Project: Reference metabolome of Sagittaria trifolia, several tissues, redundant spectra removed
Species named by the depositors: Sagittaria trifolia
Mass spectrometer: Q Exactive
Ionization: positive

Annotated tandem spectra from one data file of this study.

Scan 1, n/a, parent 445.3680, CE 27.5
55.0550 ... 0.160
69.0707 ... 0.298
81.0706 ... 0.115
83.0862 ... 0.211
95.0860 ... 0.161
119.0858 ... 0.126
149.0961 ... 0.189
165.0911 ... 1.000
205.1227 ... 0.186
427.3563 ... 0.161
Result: The ion is C29H49O3+. Class: Prenol lipids. Confidence 1.00.
Annotated peaks: m/z 205.1227 C13H17O2+; m/z 165.0911 C10H13O2+; m/z 149.0961 C10H13O+; m/z 119.0858 C9H11+; m/z 95.0860 C7H11+; m/z 83.0862 C6H11+; m/z 81.0706 C6H9+; m/z 69.0707 C5H9+; m/z 55.0550 C4H7+

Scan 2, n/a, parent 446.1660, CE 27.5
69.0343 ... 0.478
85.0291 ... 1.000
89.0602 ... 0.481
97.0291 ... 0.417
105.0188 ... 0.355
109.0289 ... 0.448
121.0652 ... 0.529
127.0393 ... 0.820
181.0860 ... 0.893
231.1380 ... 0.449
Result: C19H28NO11+; most likely C19H24O11 as [M+NH4]+. No structure assigned. Class: Organooxygen compounds. Confidence 0.94.
Chance of each structure for C19H24O11 [M+NH4]+: C=CCc1cc(OC)c(O)c(OC2OC(COC(=O)CC(=O)O)C(O)C(O)C2O)c1 (in silico), p=0.11; not listed, p=0.89
Annotated peaks: m/z 231.1380 C15H19O2+; m/z 181.0860 C10H13O3+; m/z 127.0393 C6H7O3+; m/z 121.0652 C8H9O+; m/z 109.0289 C6H5O2+; m/z 105.0188 C3H5O4+; m/z 97.0291 C5H5O2+; m/z 89.0602 C4H9O2+; m/z 85.0291 C4H5O2+; m/z 69.0343 C4H5O+

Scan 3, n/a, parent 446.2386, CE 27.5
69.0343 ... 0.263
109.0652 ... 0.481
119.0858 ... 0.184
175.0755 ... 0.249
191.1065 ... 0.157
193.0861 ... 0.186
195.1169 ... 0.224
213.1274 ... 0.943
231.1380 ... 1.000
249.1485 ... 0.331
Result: C21H36NO9+; most likely C21H32O9 as [M+NH4]+. No structure assigned. Confidence 0.98.
Annotated peaks: m/z 249.1485 C15H21O3+; m/z 231.1380 C15H19O2+; m/z 213.1274 C15H17O+; m/z 195.1169 C15H15+; m/z 193.0861 C11H13O3+; m/z 191.1065 C12H15O2+; m/z 175.0755 C11H11O2+; m/z 119.0858 C9H11+; m/z 109.0652 C7H9O+; m/z 69.0343 C4H5O+

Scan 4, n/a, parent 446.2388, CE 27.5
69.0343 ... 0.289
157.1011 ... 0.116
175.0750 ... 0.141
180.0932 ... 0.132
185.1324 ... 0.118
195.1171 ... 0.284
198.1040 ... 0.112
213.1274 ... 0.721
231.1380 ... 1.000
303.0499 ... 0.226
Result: C21H36NO9+; most likely C21H32O9 as [M+NH4]+. No structure assigned. Confidence 0.96.
Annotated peaks: m/z 231.1380 C15H19O2+; m/z 213.1274 C15H17O+; m/z 198.1040 C14H14O+•; m/z 195.1171 C15H15+; m/z 185.1324 C14H17+; m/z 180.0932 C14H12+•; m/z 175.0750 C11H11O2+; m/z 157.1011 C12H13+; m/z 69.0343 C4H5O+

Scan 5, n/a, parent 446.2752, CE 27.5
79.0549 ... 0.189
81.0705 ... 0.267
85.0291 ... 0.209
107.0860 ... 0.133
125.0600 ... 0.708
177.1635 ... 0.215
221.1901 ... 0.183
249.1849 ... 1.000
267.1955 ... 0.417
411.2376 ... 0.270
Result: C22H40NO8+; most likely C22H36O8 as [M+NH4]+. No structure assigned. Confidence 0.97.
Annotated peaks: m/z 411.2376 C22H35O7+ loss of H2O + NH3; m/z 267.1955 C16H27O3+; m/z 249.1849 C16H25O2+; m/z 221.1901 C15H25O+; m/z 177.1635 C13H21+; m/z 125.0600 C7H9O2+; m/z 107.0860 C8H11+; m/z 85.0291 C4H5O2+; m/z 81.0705 C6H9+; m/z 79.0549 C6H7+

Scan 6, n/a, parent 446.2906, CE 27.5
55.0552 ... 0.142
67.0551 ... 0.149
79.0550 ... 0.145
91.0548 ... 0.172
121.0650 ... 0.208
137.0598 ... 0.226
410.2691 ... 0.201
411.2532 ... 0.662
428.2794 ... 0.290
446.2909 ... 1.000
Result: Ion formula probably C26H40NO5+. Confidence 0.78.
Annotated peaks: m/z 446.2909 C26H40NO5+ precursor; m/z 428.2794 C26H38NO4+ loss of H2O; m/z 411.2532 C26H35O4+ loss of H2O + NH3; m/z 410.2691 C26H36NO3+ loss of 2 H2O; m/z 137.0598 C8H9O2+; m/z 121.0650 C8H9O+; m/z 91.0548 C7H7+; m/z 79.0550 C6H7+; m/z 67.0551 C5H7+; m/z 55.0552 C4H7+

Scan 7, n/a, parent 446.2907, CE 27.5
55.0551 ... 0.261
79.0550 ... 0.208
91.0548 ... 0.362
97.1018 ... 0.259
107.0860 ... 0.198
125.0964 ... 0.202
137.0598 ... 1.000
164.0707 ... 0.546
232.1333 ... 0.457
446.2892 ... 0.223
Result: C26H40NO5+; most likely C26H39NO5 as [M+H]+. No structure assigned. Confidence 0.84.
Annotated peaks: m/z 446.2892 C26H40NO5+ precursor; m/z 232.1333 C14H18NO2+; m/z 164.0707 C9H10NO2+; m/z 137.0598 C8H9O2+; m/z 125.0964 C8H13O+; m/z 107.0860 C8H11+; m/z 97.1018 C7H13+; m/z 91.0548 C7H7+; m/z 79.0550 C6H7+; m/z 55.0551 C4H7+

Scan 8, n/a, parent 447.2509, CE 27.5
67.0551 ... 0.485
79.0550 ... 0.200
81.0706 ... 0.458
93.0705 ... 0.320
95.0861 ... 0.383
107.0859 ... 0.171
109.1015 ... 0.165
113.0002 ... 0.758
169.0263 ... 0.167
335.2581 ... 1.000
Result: C22H40O7P+; most likely C22H39O7P as [M+H]+. No structure assigned. Class: Glycerophospholipids. Confidence 0.97.
Chance of each structure for C22H39O7P [M+H]+: CCC=CCC=CCC=CCCCCCCCC(=O)OCC(O)COP(=O)(O)OC (in silico), p=0.11; CCC=CCC=CCC=CCCCCCCCC(=O)OC(CO)COP(=O)(O)OC (in silico), p=0.04; not listed, p=0.85
Annotated peaks: m/z 335.2581 C21H35O3+; m/z 169.0263 C4H10O5P+; m/z 113.0002 CH6O4P+; m/z 109.1015 C8H13+; m/z 107.0859 C8H11+; m/z 95.0861 C7H11+; m/z 93.0705 C7H9+; m/z 81.0706 C6H9+; m/z 79.0550 C6H7+; m/z 67.0551 C5H7+

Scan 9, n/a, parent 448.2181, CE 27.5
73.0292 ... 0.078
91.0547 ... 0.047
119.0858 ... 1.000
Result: C20H34NO10+; most likely C20H30O10 as [M+NH4]+. No structure assigned. Confidence 0.96.
Annotated peaks: m/z 119.0858 C9H11+; m/z 91.0547 C7H7+; m/z 73.0292 C3H5O2+

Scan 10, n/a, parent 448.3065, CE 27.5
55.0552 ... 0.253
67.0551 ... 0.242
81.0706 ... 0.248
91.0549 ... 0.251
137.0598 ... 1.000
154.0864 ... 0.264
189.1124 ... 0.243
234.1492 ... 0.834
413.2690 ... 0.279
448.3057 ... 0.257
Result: The ion is C26H42NO5+. Confidence 0.98.
Annotated peaks: m/z 448.3057 C26H42NO5+ precursor; m/z 413.2690 C26H37O4+ loss of H2O + NH3; m/z 234.1492 C14H20NO2+; m/z 189.1124 C9H17O4+; m/z 154.0864 C8H12NO2+; m/z 137.0598 C8H9O2+; m/z 91.0549 C7H7+; m/z 81.0706 C6H9+; m/z 67.0551 C5H7+; m/z 55.0552 C4H7+

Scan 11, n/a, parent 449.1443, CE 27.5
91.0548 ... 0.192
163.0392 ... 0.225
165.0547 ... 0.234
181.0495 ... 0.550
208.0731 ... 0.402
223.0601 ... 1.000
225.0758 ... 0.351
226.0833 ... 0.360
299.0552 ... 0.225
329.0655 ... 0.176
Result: C22H25O10+; most likely C22H24O10 as [M+H]+. No structure assigned. Class: Organooxygen compounds. Confidence 0.93.
Chance of each structure for C22H24O10 [M+H]+: COc1cc(C(=O)C(CO)Oc2c(OC)cc(C=CC(=O)O)cc2OC)cc(OC)c1O (in silico), p=0.12; not listed, p=0.88
Annotated peaks: m/z 329.0655 C17H13O7+; m/z 299.0552 C16H11O6+; m/z 226.0833 C11H14O5+•; m/z 225.0758 C11H13O5+; m/z 223.0601 C11H11O5+; m/z 208.0731 C11H12O4+•; m/z 181.0495 C9H9O4+; m/z 165.0547 C9H9O3+; m/z 163.0392 C9H7O3+; m/z 91.0548 C7H7+

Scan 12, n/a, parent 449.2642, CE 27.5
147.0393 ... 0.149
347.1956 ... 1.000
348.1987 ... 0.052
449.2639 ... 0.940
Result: No confident match or formula.

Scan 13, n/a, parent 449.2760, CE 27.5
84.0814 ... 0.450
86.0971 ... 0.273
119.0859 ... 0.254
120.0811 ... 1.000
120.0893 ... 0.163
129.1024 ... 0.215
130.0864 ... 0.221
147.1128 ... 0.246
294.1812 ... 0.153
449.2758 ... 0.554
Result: C23H37N4O5+; most likely C23H36N4O5 as [M+H]+. No structure assigned. Class: Polypeptides. Confidence 0.97.
Chance of each structure for C23H36N4O5 [M+H]+: CCC(C)C(NC(C)=O)C(=O)NC(Cc1ccccc1)C(=O)NC(CCCCN)C(=O)O (in silico), p=0.12; CC(=O)NC(CC(C)C)C(=O)NC(Cc1ccccc1)C(=O)NC(CCCCN)C(=O)O (in silico), p=0.08; not listed, p=0.80
Annotated peaks: m/z 449.2758 C23H37N4O5+ precursor; m/z 294.1812 C15H24N3O3+; m/z 147.1128 C6H15N2O2+; m/z 130.0864 C6H12NO2+; m/z 129.1024 C6H13N2O+; m/z 120.0811 C8H10N+; m/z 119.0859 C9H11+; m/z 86.0971 C5H12N+; m/z 84.0814 C5H10N+

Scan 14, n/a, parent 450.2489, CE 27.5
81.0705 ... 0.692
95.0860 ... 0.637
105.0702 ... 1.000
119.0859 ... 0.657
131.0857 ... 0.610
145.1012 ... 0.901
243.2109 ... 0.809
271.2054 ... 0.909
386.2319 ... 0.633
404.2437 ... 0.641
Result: C24H36NO7+; most likely C24H35NO7 as [M+H]+. No structure assigned. Confidence 0.94.
Annotated peaks: m/z 404.2437 C23H34NO5+ loss of CH2O2; m/z 386.2319 C23H32NO4+ loss of CH2O2 + H2O; m/z 271.2054 C19H27O+; m/z 243.2109 C18H27+; m/z 145.1012 C11H13+; m/z 131.0857 C10H11+; m/z 119.0859 C9H11+; m/z 105.0702 C8H9+; m/z 95.0860 C7H11+; m/z 81.0705 C6H9+

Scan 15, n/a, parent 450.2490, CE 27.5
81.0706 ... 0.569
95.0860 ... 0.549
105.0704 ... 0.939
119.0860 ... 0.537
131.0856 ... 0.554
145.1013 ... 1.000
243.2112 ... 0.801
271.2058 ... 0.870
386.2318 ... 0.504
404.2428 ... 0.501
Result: C24H36NO7+; most likely C24H35NO7 as [M+H]+. No structure assigned. Confidence 0.94.
Annotated peaks: m/z 404.2428 C23H34NO5+ loss of CH2O2; m/z 271.2058 C19H27O+; m/z 243.2112 C18H27+; m/z 145.1013 C11H13+; m/z 131.0856 C10H11+; m/z 119.0860 C9H11+; m/z 105.0704 C8H9+; m/z 95.0860 C7H11+; m/z 81.0706 C6H9+

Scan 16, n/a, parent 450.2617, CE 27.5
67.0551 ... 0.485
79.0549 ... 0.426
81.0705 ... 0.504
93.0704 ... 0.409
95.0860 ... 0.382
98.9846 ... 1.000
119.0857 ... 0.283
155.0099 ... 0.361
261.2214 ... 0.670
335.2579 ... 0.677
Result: The ion is C21H41NO7P+. Class: Glycerophospholipids. Confidence 0.99.
Annotated peaks: m/z 261.2214 C18H29O+; m/z 155.0099 C3H8O5P+; m/z 119.0857 C9H11+; m/z 98.9846 H4O4P+; m/z 95.0860 C7H11+; m/z 93.0704 C7H9+; m/z 81.0705 C6H9+; m/z 79.0549 C6H7+; m/z 67.0551 C5H7+

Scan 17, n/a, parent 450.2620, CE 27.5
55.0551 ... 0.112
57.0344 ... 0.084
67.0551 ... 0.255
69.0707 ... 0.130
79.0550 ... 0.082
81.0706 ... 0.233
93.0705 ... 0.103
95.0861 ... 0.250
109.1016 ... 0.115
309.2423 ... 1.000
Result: Lipid: LPE 16:2 (C21H40NO7P, [M+H]+).
Annotated peaks: m/z 309.2423 C19H33O3+; m/z 109.1016 C8H13+; m/z 95.0861 C7H11+; m/z 93.0705 C7H9+; m/z 81.0706 C6H9+; m/z 79.0550 C6H7+; m/z 69.0707 C5H9+; m/z 67.0551 C5H7+; m/z 57.0344 C3H5O+; m/z 55.0551 C4H7+

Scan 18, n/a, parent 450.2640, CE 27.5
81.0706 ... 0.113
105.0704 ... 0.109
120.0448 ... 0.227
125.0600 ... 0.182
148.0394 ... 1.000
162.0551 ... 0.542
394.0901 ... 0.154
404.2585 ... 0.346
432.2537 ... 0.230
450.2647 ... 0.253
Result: The ion is C28H36NO4+. Confidence 0.98.
Annotated peaks: m/z 450.2647 C28H36NO4+ precursor; m/z 432.2537 C28H34NO3+ loss of H2O; m/z 404.2585 C27H34NO2+ loss of CH2O2; m/z 162.0551 C9H8NO2+; m/z 148.0394 C8H6NO2+; m/z 125.0600 C7H9O2+; m/z 120.0448 C7H6NO+; m/z 105.0704 C8H9+; m/z 81.0706 C6H9+

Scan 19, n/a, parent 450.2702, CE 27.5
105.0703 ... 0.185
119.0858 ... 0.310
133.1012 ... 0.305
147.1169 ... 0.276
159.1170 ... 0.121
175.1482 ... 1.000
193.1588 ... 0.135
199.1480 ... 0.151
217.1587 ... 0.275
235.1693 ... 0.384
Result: C21H40NO9+; most likely C21H36O9 as [M+NH4]+. No structure assigned. Confidence 0.93.
Annotated peaks: m/z 235.1693 C15H23O2+; m/z 217.1587 C15H21O+; m/z 199.1480 C15H19+; m/z 193.1588 C13H21O+; m/z 175.1482 C13H19+; m/z 159.1170 C12H15+; m/z 147.1169 C11H15+; m/z 133.1012 C10H13+; m/z 119.0858 C9H11+; m/z 105.0703 C8H9+

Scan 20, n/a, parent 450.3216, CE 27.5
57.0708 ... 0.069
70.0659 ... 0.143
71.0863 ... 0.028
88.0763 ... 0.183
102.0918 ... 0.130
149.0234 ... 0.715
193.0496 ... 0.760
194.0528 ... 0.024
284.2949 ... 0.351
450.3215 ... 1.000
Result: Ion formula probably C26H44NO5+. Confidence 0.58.
Annotated peaks: m/z 450.3215 C26H44NO5+ precursor; m/z 284.2949 C18H38NO+; m/z 193.0496 C10H9O4+; m/z 149.0234 C8H5O3+; m/z 102.0918 C5H12NO+; m/z 88.0763 C4H10NO+; m/z 70.0659 C4H8N+; m/z 57.0708 C4H9+

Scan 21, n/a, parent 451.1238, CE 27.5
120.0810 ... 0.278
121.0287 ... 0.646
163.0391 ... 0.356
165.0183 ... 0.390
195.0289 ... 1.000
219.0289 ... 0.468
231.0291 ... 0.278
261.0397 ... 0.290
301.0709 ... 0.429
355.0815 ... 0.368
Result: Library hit: 2-(3,4-dihydroxyphenyl)-5,7-dihydroxy-6-[3,4,5-trihydroxy-6-(hydroxymethyl)oxan-2-yl]-2,3-dihydrochromen-4-one; C21H22O11; [M+H]+; O1C(CO)C(O)C(O)C(O)C1c1c(O)cc2c(c1O)C(=O)CC(c1ccc(O)c(O)c1)O2. Class: Phenylpropanoids and polyketides > Flavonoids.
Annotated peaks: m/z 355.0815 C19H15O7+ loss of C2H8O4; m/z 301.0709 C16H13O6+; m/z 261.0397 C13H9O6+; m/z 231.0291 C12H7O5+; m/z 219.0289 C11H7O5+; m/z 195.0289 C9H7O5+; m/z 165.0183 C8H5O4+; m/z 163.0391 C9H7O3+; m/z 121.0287 C7H5O2+

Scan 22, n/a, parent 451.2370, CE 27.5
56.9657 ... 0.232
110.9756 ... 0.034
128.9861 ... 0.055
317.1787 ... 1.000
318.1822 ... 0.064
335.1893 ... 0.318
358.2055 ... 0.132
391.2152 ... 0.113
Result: Unknown.

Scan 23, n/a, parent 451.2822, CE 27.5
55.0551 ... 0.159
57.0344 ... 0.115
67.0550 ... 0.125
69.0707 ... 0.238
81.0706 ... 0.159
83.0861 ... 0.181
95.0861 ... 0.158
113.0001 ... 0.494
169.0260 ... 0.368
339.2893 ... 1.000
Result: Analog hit: LPA 18:1 | [M+H]+ | delta +14.0157 | +CH2. 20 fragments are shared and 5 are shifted. Ion C22H44O7P+, neutral C22H43O7P. The link is tentative.
Annotated peaks: m/z 339.2893 C21H39O3+; m/z 169.0260 C4H10O5P+; m/z 113.0001 CH6O4P+; m/z 95.0861 C7H11+; m/z 83.0861 C6H11+; m/z 81.0706 C6H9+

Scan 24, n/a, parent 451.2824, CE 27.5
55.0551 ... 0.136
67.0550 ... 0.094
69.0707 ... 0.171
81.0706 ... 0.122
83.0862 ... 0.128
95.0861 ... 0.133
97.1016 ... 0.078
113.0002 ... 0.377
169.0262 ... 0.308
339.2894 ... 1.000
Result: C22H44O7P+; most likely C22H43O7P as [M+H]+. No structure assigned. Class: Glycerophospholipids. Confidence 0.92.
Chance of each structure for C22H43O7P [M+H]+: CCCCCCCCC=CCCCCCCCC(=O)OCC(O)COP(=O)(O)OC, p=0.50; CCCCCCCCC=CCCCCCCCC(=O)OC(CO)COP(=O)(O)OC, p=0.07; not listed, p=0.43
Annotated peaks: m/z 339.2894 C21H39O3+; m/z 169.0262 C4H10O5P+; m/z 113.0002 CH6O4P+; m/z 97.1016 C7H13+; m/z 95.0861 C7H11+; m/z 83.0862 C6H11+; m/z 81.0706 C6H9+; m/z 69.0707 C5H9+; m/z 67.0550 C5H7+; m/z 55.0551 C4H7+

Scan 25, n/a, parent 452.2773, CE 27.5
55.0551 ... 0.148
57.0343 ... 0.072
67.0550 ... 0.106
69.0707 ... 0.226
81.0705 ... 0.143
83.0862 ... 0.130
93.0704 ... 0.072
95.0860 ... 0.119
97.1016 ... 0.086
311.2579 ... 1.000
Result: lysophosphatidylethanolamine; LPE 16:1; C21H42NO7P; [M+H]+.
Annotated peaks: m/z 311.2579 C19H35O3+; m/z 97.1016 C7H13+; m/z 95.0860 C7H11+; m/z 93.0704 C7H9+; m/z 83.0862 C6H11+; m/z 81.0705 C6H9+; m/z 69.0707 C5H9+; m/z 67.0550 C5H7+; m/z 57.0343 C3H5O+; m/z 55.0551 C4H7+

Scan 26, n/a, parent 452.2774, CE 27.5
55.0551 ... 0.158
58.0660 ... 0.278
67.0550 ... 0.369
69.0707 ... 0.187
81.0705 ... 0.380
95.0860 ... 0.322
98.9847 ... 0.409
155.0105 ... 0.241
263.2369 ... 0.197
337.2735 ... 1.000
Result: The ion is C21H43NO7P+. Class: Glycerophospholipids. Confidence 0.99.
Annotated peaks: m/z 263.2369 C18H31O+; m/z 155.0105 C3H8O5P+; m/z 98.9847 H4O4P+; m/z 95.0860 C7H11+; m/z 81.0705 C6H9+; m/z 69.0707 C5H9+; m/z 67.0550 C5H7+; m/z 55.0551 C4H7+

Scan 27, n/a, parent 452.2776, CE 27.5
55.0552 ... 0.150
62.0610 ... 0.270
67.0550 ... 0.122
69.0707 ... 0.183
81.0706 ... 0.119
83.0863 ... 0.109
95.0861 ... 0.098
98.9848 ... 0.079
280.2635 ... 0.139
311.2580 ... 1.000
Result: Lipid: LPE 16:1 (C21H42NO7P, [M+H]+).
Annotated peaks: m/z 311.2580 C19H35O3+; m/z 280.2635 C18H34NO+; m/z 98.9848 H4O4P+; m/z 95.0861 C7H11+; m/z 83.0863 C6H11+; m/z 81.0706 C6H9+; m/z 69.0707 C5H9+; m/z 67.0550 C5H7+; m/z 62.0610 C2H8NO+; m/z 55.0552 C4H7+

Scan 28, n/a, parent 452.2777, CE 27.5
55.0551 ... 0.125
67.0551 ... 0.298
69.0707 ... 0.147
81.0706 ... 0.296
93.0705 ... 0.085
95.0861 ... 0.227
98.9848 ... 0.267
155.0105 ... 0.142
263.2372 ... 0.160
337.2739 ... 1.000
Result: The ion is C21H43NO7P+. Class: Glycerophospholipids. Confidence 0.98.
Annotated peaks: m/z 263.2372 C18H31O+; m/z 155.0105 C3H8O5P+; m/z 98.9848 H4O4P+; m/z 95.0861 C7H11+; m/z 93.0705 C7H9+; m/z 81.0706 C6H9+; m/z 69.0707 C5H9+; m/z 67.0551 C5H7+; m/z 55.0551 C4H7+

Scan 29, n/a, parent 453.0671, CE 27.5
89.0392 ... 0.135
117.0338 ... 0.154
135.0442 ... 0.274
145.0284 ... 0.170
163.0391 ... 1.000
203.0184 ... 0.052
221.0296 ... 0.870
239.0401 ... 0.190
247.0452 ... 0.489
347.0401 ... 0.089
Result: Formula only (level 4): ion C19H17O13+; adduct uncertain.
Annotated peaks: m/z 347.0401 C16H11O9+; m/z 247.0452 C9H11O8+; m/z 239.0401 C7H11O9+; m/z 221.0296 C7H9O8+; m/z 203.0184 C7H7O7+; m/z 163.0391 C9H7O3+; m/z 145.0284 C9H5O2+; m/z 135.0442 C8H7O2+; m/z 117.0338 C8H5O+; m/z 89.0392 C7H5+

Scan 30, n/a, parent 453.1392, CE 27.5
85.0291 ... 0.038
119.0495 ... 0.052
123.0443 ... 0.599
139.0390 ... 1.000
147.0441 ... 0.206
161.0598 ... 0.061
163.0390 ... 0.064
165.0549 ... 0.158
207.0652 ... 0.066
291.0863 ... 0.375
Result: C21H25O11+; most likely C21H24O11 as [M+H]+. No structure assigned. Class: Flavonoids. Confidence 0.98.
Chance of each structure for C21H24O11 [M+H]+: Catechin 7-O-glucopyranoside, OCC1OC(Oc2cc(O)c3c(c2)OC(c2ccc(O)c(O)c2)C(O)C3)C(O)C(O)C1O, p=0.50; Catechin-5-O-glucoside, OCC1OC(Oc2cc(O)cc3c2CC(O)C(c2ccc(O)c(O)c2)O3)C(O)C(O)C1O, p=0.17; Catechin 4'-O-glucopyranoside, OCC1OC(Oc2ccc(C3Oc4cc(O)cc(O)c4CC3O)cc2O)C(O)C(O)C1O, p=0.07; Catechin 3'-glucoside, OCC1OC(Oc2cc(C3Oc4cc(O)cc(O)c4CC3O)ccc2O)C(O)C(O)C1O, p=0.05; not listed, p=0.21
Annotated peaks: m/z 291.0863 C15H15O6+; m/z 207.0652 C11H11O4+; m/z 165.0549 C9H9O3+; m/z 163.0390 C9H7O3+; m/z 161.0598 C10H9O2+; m/z 147.0441 C9H7O2+; m/z 139.0390 C7H7O3+; m/z 123.0443 C7H7O2+; m/z 119.0495 C8H7O+

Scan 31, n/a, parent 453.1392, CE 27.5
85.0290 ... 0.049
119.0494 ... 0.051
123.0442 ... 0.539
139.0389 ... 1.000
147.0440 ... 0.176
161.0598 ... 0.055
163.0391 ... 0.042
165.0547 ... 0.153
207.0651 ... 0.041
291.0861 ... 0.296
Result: C21H25O11+; most likely C21H24O11 as [M+H]+. No structure assigned. Class: Flavonoids. Confidence 0.98.
Chance of each structure for C21H24O11 [M+H]+: Catechin 7-O-glucopyranoside, OCC1OC(Oc2cc(O)c3c(c2)OC(c2ccc(O)c(O)c2)C(O)C3)C(O)C(O)C1O, p=0.50; Catechin-5-O-glucoside, OCC1OC(Oc2cc(O)cc3c2CC(O)C(c2ccc(O)c(O)c2)O3)C(O)C(O)C1O, p=0.17; Catechin 4'-O-glucopyranoside, OCC1OC(Oc2ccc(C3Oc4cc(O)cc(O)c4CC3O)cc2O)C(O)C(O)C1O, p=0.07; Catechin 3'-glucoside, OCC1OC(Oc2cc(C3Oc4cc(O)cc(O)c4CC3O)ccc2O)C(O)C(O)C1O, p=0.05; not listed, p=0.21
Annotated peaks: m/z 291.0861 C15H15O6+; m/z 207.0651 C11H11O4+; m/z 165.0547 C9H9O3+; m/z 163.0391 C9H7O3+; m/z 161.0598 C10H9O2+; m/z 147.0440 C9H7O2+; m/z 139.0389 C7H7O3+; m/z 123.0442 C7H7O2+; m/z 119.0494 C8H7O+; m/z 85.0290 C4H5O2+

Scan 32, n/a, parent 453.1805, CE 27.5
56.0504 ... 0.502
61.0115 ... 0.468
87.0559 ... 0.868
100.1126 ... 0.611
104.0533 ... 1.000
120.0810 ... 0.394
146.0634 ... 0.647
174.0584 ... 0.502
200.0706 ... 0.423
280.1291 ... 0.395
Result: C20H29N4O6S+; most likely C20H28N4O6S as [M+H]+. No structure assigned. Class: Polypeptides. Confidence 0.96.
Chance of each structure for C20H28N4O6S [M+H]+: CSCCC(NC(C)=O)C(=O)NC(CC(N)=O)C(=O)NC(Cc1ccccc1)C(=O)O (in silico), p=0.23; not listed, p=0.77
Annotated peaks: m/z 280.1291 C13H18N3O4+; m/z 174.0584 C7H12NO2S+; m/z 146.0634 C6H12NOS+; m/z 120.0810 C8H10N+; m/z 104.0533 C4H10NS+; m/z 100.1126 C6H14N+; m/z 87.0559 C3H7N2O+; m/z 61.0115 C2H5S+; m/z 56.0504 C3H6N+

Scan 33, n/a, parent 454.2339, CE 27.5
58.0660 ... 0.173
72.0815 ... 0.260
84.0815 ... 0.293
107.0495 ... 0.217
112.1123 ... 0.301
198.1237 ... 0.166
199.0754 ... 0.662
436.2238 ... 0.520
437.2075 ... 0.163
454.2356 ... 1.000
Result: C25H32N3O5+; most likely C25H31N3O5 as [M+H]+. No structure assigned. Confidence 0.85.
Annotated peaks: m/z 454.2356 C25H32N3O5+ precursor; m/z 437.2075 C25H29N2O5+ loss of NH3; m/z 436.2238 C25H30N3O4+ loss of H2O; m/z 199.0754 C13H11O2+; m/z 198.1237 C9H16N3O2+; m/z 112.1123 C7H14N+; m/z 107.0495 C7H7O+; m/z 84.0815 C5H10N+; m/z 72.0815 C4H10N+; m/z 58.0660 C3H8N+

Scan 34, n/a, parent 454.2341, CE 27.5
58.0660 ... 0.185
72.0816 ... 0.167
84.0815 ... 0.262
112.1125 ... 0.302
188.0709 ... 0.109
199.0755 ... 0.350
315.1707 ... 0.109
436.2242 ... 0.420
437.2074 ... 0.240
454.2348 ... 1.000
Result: C25H32N3O5+; most likely C25H31N3O5 as [M+H]+. No structure assigned. Confidence 0.84.
Annotated peaks: m/z 454.2348 C25H32N3O5+ precursor; m/z 437.2074 C25H29N2O5+ loss of NH3; m/z 436.2242 C25H30N3O4+ loss of H2O; m/z 315.1707 C18H23N2O3+; m/z 199.0755 C13H11O2+; m/z 188.0709 C11H10NO2+; m/z 112.1125 C7H14N+; m/z 84.0815 C5H10N+; m/z 72.0816 C4H10N+; m/z 58.0660 C3H8N+

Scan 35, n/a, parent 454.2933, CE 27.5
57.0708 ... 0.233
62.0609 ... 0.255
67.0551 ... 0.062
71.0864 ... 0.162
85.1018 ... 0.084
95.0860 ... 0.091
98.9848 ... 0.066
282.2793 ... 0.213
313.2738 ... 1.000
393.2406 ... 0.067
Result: lysophosphatidylethanolamine; LPE 16:0; C21H44NO7P; [M+H]+.
Annotated peaks: m/z 393.2406 C19H38O6P+ loss of C2H7NO; m/z 313.2738 C19H37O3+; m/z 282.2793 C18H36NO+; m/z 98.9848 H4O4P+; m/z 95.0860 C7H11+; m/z 85.1018 C6H13+; m/z 71.0864 C5H11+; m/z 67.0551 C5H7+; m/z 62.0609 C2H8NO+; m/z 57.0708 C4H9+

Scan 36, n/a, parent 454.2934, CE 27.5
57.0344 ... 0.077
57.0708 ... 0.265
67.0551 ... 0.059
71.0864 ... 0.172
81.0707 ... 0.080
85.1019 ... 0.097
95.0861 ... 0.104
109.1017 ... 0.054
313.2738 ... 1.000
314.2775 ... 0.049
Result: LPE 16:0, C21H44NO7P, [M+H]+; lysophosphatidylethanolamine by its class-specific fragments.
Annotated peaks: m/z 313.2738 C19H37O3+; m/z 109.1017 C8H13+; m/z 95.0861 C7H11+; m/z 85.1019 C6H13+; m/z 81.0707 C6H9+; m/z 71.0864 C5H11+; m/z 67.0551 C5H7+; m/z 57.0708 C4H9+; m/z 57.0344 C3H5O+

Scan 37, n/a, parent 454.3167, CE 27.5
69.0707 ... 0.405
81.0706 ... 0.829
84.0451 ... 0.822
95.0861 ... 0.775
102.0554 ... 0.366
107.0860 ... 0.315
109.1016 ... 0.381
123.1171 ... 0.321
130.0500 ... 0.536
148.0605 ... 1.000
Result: The ion is C25H44NO6+. Confidence 0.99.
Annotated peaks: m/z 148.0605 C5H10NO4+; m/z 130.0500 C5H8NO3+; m/z 123.1171 C9H15+; m/z 109.1016 C8H13+; m/z 107.0860 C8H11+; m/z 102.0554 C4H8NO2+; m/z 95.0861 C7H11+; m/z 84.0451 C4H6NO+; m/z 81.0706 C6H9+; m/z 69.0707 C5H9+

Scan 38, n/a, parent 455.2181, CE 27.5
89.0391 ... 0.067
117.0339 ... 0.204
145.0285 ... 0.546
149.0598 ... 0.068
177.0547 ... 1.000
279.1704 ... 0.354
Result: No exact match. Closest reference: Diferuloyl putrescine, COc1cc(C=CC(=O)NCCCCNC(=O)C=Cc2ccc(O)c(OC)c2)ccc1O ([M+H]+ 441.2020), shifted by +14.0157 (+CH2). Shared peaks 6, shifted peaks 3. Likely C25H30N2O6, observed as [M+H]+. Suggests one more CH2 (methylated form or homolog). The link is tentative.
Annotated peaks: m/z 279.1704 C15H23N2O3+; m/z 177.0547 C10H9O3+; m/z 149.0598 C9H9O2+; m/z 145.0285 C9H5O2+; m/z 117.0339 C8H5O+
